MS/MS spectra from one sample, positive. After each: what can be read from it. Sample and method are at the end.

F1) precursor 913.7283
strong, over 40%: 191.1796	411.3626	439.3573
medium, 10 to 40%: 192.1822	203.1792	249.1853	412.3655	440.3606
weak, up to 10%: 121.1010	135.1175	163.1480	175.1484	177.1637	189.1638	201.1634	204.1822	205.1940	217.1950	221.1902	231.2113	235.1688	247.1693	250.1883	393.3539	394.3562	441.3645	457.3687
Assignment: Ion formula C60H97O6+; adduct and structure open. Retention time: 509 s.
Peak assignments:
- 439.3573: C30H47O2+
- 411.3626: C29H47O+
- 249.1853: C16H25O2+
- 247.1693: C16H23O2+
- 235.1688: C15H23O2+
- 231.2113: C17H27+
- 221.1902: C15H25O+
- 217.1950: C16H25+
- 203.1792: C15H23+
- 191.1796: C14H23+
- 189.1638: C14H21+
- 163.1480: C12H19+

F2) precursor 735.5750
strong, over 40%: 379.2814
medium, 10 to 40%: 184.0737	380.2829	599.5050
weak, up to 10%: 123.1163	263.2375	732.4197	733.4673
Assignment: Ion formula C42H80NaO8+; adduct and structure open. Retention time: 523 s.
Peak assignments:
- 599.5050: C39H67O4+ loss of C3H13NaO4
- 379.2814: C21H40NaO4+
- 263.2375: C18H31O+
- 184.0737: C9H12O4+•
- 123.1163: C9H15+

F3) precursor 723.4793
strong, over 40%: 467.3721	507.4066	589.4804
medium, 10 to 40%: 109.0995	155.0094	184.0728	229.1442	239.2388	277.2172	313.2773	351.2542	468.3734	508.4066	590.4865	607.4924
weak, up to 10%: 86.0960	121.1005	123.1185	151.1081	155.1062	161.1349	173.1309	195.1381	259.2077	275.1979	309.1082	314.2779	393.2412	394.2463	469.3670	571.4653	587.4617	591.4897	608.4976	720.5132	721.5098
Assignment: No confident match or formula. Retention time: 524 s.

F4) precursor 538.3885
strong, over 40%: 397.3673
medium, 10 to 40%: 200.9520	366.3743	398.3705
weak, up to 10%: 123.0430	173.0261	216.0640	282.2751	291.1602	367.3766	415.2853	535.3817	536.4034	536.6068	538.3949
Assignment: LPE 22:0, C27H56NO7P, [M+H]+; lysophosphatidylethanolamine by its class-specific fragments. Retention time: 536 s.
Peak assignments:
- 397.3673: C25H49O3+ loss of C2H8NO4P
- 216.0640: C5H15NO6P+
- 123.0430: C7H7O2+

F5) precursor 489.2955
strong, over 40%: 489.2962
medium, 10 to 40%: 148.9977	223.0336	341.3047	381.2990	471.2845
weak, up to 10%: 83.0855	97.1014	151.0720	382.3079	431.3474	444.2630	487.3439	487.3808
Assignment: Ion C23H47NaO7P+, likely [M+Na]+ of C23H47O7P; structure open. Retention time: 537 s.
Peak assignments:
- 489.2962: C23H47NaO7P+ precursor
- 471.2845: C23H45NaO6P+ loss of H2O
- 381.2990: C23H41O4+ loss of H6NaO3P
- 341.3047: C21H41O3+ loss of C2H6NaO4P
- 223.0336: C5H13NaO6P+
- 151.0720: C7H12NaO2+
- 148.9977: C2H7NaO4P+
- 97.1014: C7H13+
- 83.0855: C6H11+
Chance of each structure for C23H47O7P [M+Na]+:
- 15% CCCCCCCCCCCCCCCCCC(=O)OCC(O)COP(=O)(O)OCC (in silico)
- 3% CCCCCCCCCCCCCCCCCC(=O)OCC(O)COP(=O)(OC)OC (in silico)
- 82% not listed

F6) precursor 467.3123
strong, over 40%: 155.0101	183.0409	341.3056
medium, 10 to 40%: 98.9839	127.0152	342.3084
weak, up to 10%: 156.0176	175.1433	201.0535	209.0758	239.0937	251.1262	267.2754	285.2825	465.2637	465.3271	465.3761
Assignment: Ion C23H48O7P+, likely [M+H]+ of C23H47O7P; structure open. Class: Glycerophospholipids. Retention time: 539 s.
Peak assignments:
- 341.3056: C21H41O3+ loss of C2H7O4P
- 183.0409: C5H12O5P+
- 155.0101: C3H8O5P+
- 127.0152: C2H8O4P+
- 98.9839: H4O4P+
Chance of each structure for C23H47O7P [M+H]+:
- 20% CCCCCCCCCCCCCCCCCC(=O)OCC(O)COP(=O)(O)OCC (in silico)
- 80% not listed

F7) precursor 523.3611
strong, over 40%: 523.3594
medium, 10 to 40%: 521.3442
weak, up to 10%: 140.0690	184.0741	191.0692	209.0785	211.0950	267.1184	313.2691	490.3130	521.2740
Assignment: Unknown. Retention time: 551 s.

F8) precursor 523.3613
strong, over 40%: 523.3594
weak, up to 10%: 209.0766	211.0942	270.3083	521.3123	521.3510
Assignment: No annotation. Retention time: 552 s.

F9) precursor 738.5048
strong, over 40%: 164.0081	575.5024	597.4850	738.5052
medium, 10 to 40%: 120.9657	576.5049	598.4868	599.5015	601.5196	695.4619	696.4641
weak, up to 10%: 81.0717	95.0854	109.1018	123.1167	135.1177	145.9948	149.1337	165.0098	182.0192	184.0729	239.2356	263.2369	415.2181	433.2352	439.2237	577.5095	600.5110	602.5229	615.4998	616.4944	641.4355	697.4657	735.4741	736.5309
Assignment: Ion formula C39H74NNaO8P+; adduct and structure open. Retention time: 560 s.
Peak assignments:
- 738.5052: C39H74NNaO8P+ precursor
- 695.4619: C37H69NaO8P+ loss of C2H5N
- 599.5015: C37H68NaO4+ loss of C2H6NO4P
- 597.4850: C37H66NaO4+ loss of C2H8NO4P
- 182.0192: C2H10NNaO5P+
- 164.0081: C2H8NNaO4P+
- 95.0854: C7H11+

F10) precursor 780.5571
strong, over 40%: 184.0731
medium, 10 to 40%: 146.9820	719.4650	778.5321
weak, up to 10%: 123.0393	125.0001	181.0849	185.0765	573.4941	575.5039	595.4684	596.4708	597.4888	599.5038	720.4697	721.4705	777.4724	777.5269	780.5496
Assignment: Ion C44H79NO8P+, likely [M+H]+ of C44H78NO8P; structure open. Retention time: 564 s.
Peak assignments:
- 780.5496: C44H79NO8P+ precursor
- 599.5038: C39H67O4+ loss of C5H12NO4P
- 595.4684: C32H68O7P+ loss of C12H11NO
- 184.0731: C5H15NO4P+
- 125.0001: C2H6O4P+

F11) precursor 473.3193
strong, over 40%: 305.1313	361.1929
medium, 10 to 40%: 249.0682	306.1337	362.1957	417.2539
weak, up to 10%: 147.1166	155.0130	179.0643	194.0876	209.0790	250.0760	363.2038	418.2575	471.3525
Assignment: Ion C29H46O3P+, likely [M+H]+ of C29H45O3P; structure open. Retention time: 593 s.
Peak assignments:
- 417.2539: C25H38O3P+ loss of C4H8
- 361.1929: C21H30O3P+ loss of C8H16
- 249.0682: C13H14O3P+
Chance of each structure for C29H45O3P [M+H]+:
- 25% CC(C)(C)c1ccc(OP(C)(=O)Oc2ccc(C(C)(C)C)cc2C(C)(C)C)c(C(C)(C)C)c1
- 14% bis(2,4-ditert-butylphenyl) methyl phosphite, COP(Oc1ccc(C(C)(C)C)cc1C(C)(C)C)Oc1ccc(C(C)(C)C)cc1C(C)(C)C
- 11% Cc1cc(C(C)(C)C)c(OP(O)Oc2ccc(C(C)(C)C)cc2C(C)(C)C)c(C(C)(C)C)c1
- 50% not listed

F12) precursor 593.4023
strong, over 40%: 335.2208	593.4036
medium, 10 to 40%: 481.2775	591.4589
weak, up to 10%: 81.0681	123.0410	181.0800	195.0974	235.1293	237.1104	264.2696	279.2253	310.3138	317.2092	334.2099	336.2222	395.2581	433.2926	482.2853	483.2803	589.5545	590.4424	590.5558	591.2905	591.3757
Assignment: Not annotated. Retention time: 605 s.

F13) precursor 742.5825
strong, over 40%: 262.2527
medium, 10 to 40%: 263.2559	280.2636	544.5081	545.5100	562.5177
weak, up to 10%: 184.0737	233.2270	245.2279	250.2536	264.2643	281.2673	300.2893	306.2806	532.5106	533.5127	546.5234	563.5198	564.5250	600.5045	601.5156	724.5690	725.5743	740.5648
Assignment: Ion C42H80NO9+, likely [M+H]+ of C42H79NO9; structure open. Class: Sphingolipids. Retention time: 632 s.
Peak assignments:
- 562.5177: C36H68NO3+ loss of C6H12O6
- 546.5234: C36H68NO2+ loss of C6H12O7
- 544.5081: C36H66NO2+ loss of C6H14O7
- 300.2893: C18H38NO2+
- 280.2636: C18H34NO+
- 262.2527: C18H32N+
- 250.2536: C17H32N+
- 233.2270: C17H29+

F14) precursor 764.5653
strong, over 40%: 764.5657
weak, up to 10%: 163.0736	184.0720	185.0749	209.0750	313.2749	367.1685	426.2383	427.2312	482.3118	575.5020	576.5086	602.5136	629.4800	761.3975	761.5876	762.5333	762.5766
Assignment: Unassigned. Retention time: 632 s.

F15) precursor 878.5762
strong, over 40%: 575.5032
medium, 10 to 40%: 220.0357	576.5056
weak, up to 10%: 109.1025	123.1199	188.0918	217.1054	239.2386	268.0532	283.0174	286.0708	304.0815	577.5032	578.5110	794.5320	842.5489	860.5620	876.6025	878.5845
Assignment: Ion formula C45H85NO13P+; adduct and structure open. Retention time: 642 s.
Peak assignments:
- 878.5845: C45H85NO13P+ precursor
- 794.5320: C44H77NO9P+ loss of CH8O4
- 577.5032: C33H69O7+
- 575.5032: C37H67O4+
- 304.0815: C15H14NO6+
- 220.0357: C11H8O5+•

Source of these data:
Source given for the study: food metagenome
Mass spectrometer: maXis
Preparation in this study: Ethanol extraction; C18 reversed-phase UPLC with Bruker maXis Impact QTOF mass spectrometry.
Sample metadata: material: food; extract: ethanol; method: C18 RP-UPLC, Bruker maXis Impact QTOF
Project: ONR - Human Diet - QTOF
